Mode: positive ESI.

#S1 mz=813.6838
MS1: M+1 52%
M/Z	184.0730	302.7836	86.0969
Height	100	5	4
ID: sphingomyelin; SM 42:2;O2; C47H93N2O6P; [M+H]+. Sum composition; the individual chains are not resolved. It comes off at 16.9 min. Energy setting: 30.
Peak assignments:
m/z 184.0730 C5H15NO4P+

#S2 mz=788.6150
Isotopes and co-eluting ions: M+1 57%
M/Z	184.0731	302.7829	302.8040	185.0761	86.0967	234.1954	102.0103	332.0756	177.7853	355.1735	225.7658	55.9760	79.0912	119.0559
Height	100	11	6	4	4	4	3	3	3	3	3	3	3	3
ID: Level 3: PC 36:1 | C44H86NO8P | [M+H]+. It comes off at 16.9 min. Energy setting: 30.
Peak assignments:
m/z 184.0731 C5H15NO4P+

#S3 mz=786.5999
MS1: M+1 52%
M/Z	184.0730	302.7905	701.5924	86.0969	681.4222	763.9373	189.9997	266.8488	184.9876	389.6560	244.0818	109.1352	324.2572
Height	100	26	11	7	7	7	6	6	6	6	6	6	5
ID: Level 3: PC 36:2 | C44H84NO8P | [M+H]+. Sum composition; the individual chains are not resolved. It comes off at 16.9 min. Energy setting: 30.
Peak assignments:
m/z 184.0730 C5H15NO4P+
m/z 86.0969 C5H12N+

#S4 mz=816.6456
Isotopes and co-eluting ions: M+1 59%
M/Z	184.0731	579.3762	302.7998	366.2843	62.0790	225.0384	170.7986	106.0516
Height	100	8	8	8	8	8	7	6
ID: Fragments are those of a phosphatidylcholine. Mass fits PC 38:1, C46H90NO8P, as [M+H]+. Only the total of carbons and double bonds is known. It comes off at 16.9 min. Energy setting: 30.
Peak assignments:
m/z 184.0731 C5H15NO4P+

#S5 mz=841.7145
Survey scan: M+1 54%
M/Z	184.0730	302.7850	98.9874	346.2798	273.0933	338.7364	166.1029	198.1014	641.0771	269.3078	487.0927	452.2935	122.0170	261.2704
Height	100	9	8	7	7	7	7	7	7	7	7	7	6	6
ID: Lipid: SM 44:2;O2 (C49H97N2O6P, [M+H]+). Sum composition; the individual chains are not resolved. It comes off at 16.9 min. Energy setting: 30.
Peak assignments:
m/z 452.2935 C25H43NO4P+
m/z 184.0730 C5H15NO4P+

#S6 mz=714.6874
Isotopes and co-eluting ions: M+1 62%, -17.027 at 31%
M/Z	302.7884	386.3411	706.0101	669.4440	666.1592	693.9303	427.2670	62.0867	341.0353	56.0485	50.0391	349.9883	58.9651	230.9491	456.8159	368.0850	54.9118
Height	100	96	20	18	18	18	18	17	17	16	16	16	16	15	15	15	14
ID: No annotation. It comes off at 17.0 min. Energy setting: 30.

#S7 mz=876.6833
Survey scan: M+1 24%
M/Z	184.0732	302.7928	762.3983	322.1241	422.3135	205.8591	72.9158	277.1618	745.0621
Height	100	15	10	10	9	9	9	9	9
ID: [M+H]+ of PC O-44:6, C52H94NO7P (rule-based lipid annotation). It comes off at 17.0 min. Energy setting: 30.
Peak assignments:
m/z 184.0732 C5H15NO4P+

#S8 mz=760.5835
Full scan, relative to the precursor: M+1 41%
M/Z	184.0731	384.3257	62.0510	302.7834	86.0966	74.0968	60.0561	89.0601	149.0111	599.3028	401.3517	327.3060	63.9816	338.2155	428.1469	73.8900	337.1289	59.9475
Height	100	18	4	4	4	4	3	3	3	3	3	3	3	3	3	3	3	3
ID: [M+H]+ of PC 34:1, C42H82NO8P (rule-based lipid annotation). It comes off at 17.0 min. Energy setting: 30.
Peak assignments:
m/z 184.0731 C5H15NO4P+

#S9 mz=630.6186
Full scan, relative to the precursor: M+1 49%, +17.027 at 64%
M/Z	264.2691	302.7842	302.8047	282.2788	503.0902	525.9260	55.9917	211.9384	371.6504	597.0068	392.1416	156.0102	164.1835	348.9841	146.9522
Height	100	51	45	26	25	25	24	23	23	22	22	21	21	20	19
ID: Formula only (level 4): ion C42H80NO2+; adduct uncertain. It comes off at 17.0 min. Energy setting: 30.
Peak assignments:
m/z 282.2788 C18H36NO+
m/z 264.2691 C18H34N+

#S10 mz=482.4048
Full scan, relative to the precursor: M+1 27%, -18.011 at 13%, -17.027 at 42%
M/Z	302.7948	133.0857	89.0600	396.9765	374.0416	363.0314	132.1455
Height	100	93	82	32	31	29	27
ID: No annotation. It comes off at 17.0 min. Energy setting: 30.

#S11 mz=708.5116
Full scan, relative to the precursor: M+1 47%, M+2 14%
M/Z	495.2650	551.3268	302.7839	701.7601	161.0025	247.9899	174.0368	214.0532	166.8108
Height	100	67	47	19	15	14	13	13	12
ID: Unknown. It comes off at 17.0 min. Energy setting: 30.

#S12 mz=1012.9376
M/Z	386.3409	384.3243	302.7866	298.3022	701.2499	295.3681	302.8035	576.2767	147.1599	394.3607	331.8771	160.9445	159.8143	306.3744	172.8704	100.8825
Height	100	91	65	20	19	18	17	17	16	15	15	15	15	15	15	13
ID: No annotation. It comes off at 17.1 min. Energy setting: 30.

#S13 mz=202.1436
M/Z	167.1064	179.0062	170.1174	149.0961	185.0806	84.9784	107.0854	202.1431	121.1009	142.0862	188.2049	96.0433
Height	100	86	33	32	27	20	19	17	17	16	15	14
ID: Ion formula C10H20NO3+; adduct and structure open. (p = 0.98). It comes off at 17.1 min. Energy setting: 30.
Peak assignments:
m/z 202.1431 C10H20NO3+ (precursor)
m/z 170.1174 C9H16NO2+ (loss of CH4O)
m/z 167.1064 C10H15O2+ (loss of H2O + NH3)
m/z 149.0961 C10H13O+ (loss of 2 H2O + NH3)
m/z 121.1009 C9H13+ (loss of CH7NO3)
m/z 107.0854 C8H11+ (loss of C2H9NO3)

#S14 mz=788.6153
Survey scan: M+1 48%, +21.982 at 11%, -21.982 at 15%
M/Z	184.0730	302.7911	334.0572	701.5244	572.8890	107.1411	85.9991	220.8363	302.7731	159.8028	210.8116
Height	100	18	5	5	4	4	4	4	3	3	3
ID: Level 3: PC 36:1 | C44H86NO8P | [M+H]+. Sum composition; the individual chains are not resolved. It comes off at 17.1 min. Energy setting: 30.
Peak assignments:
m/z 184.0730 C5H15NO4P+

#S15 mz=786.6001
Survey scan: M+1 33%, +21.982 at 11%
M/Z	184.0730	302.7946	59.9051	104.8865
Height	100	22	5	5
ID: Ion formula C44H85NO8P+; adduct and structure open. (p = 1.00). It comes off at 17.1 min. Energy setting: 30.
Peak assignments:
m/z 184.0730 C5H15NO4P+

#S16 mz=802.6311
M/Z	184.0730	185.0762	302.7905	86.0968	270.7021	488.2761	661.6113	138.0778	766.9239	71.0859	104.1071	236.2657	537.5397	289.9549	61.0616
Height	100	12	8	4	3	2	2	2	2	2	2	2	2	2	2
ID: C45H89NO8P+; most likely C45H88NO8P as [M+H]+. No structure assigned. (p = 0.94). It comes off at 17.1 min. Energy setting: 30.
Peak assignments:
m/z 184.0730 C5H15NO4P+
m/z 86.0968 C5H12N+

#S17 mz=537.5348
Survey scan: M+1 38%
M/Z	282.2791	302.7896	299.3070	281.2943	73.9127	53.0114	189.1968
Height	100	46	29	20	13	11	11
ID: Ion formula C34H69N2O2+; adduct and structure open. (p = 0.91). It comes off at 17.1 min. Energy setting: 30.
Structure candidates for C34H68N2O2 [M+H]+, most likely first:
N-[2-(hexadecanoylamino)ethyl]hexadecanamide, CCCCCCCCCCCCCCCC(=O)NCCNC(=O)CCCCCCCCCCCCCCC, p=0.43
2-hexyl-N-[2-(2-hexyldecanoylamino)ethyl]decanamide, CCCCCCCCC(CCCCCC)C(=O)NCCNC(=O)C(CCCCCC)CCCCCCCC, p=0.07
not listed, p=0.50
Peak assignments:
m/z 299.3070 C18H39N2O+
m/z 282.2791 C18H36NO+
m/z 189.1968 C10H25N2O+

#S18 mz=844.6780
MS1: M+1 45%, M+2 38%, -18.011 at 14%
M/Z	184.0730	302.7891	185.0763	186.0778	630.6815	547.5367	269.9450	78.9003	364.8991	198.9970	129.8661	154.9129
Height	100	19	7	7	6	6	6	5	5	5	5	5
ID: PC 40:1, C48H94NO8P, [M+H]+; phosphatidylcholine by its class-specific fragments. Sum composition; the individual chains are not resolved. It comes off at 17.1 min. Energy setting: 30.
Peak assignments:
m/z 184.0730 C5H15NO4P+

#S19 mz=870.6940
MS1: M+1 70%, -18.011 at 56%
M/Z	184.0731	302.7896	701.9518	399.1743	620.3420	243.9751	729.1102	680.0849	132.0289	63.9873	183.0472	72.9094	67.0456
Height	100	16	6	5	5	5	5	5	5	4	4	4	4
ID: Fragments are those of a phosphatidylcholine. Mass fits PC 42:2, C50H96NO8P, as [M+H]+. It comes off at 17.1 min. Energy setting: 30.
Peak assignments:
m/z 184.0731 C5H15NO4P+
m/z 132.0289 C4H6NO4+

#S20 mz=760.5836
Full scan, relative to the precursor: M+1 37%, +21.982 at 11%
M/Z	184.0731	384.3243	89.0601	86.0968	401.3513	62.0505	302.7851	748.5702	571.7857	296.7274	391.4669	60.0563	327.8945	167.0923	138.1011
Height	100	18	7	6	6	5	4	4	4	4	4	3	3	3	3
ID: Lipid: PC 34:1 (C42H82NO8P, [M+H]+). Sum composition; the individual chains are not resolved. It comes off at 17.2 min. Energy setting: 30.
Peak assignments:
m/z 184.0731 C5H15NO4P+
m/z 86.0968 C5H12N+

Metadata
MS platform: Thermo Q Exactive HF-X Orbitrap
This injection: method: data-dependent MS2, positive mode; run type: pooled QC; material: Hep3B Cells; chromatography: Reversed phase; Thermo Accucore C30 (150 x 2.1mm,2.6um)
Data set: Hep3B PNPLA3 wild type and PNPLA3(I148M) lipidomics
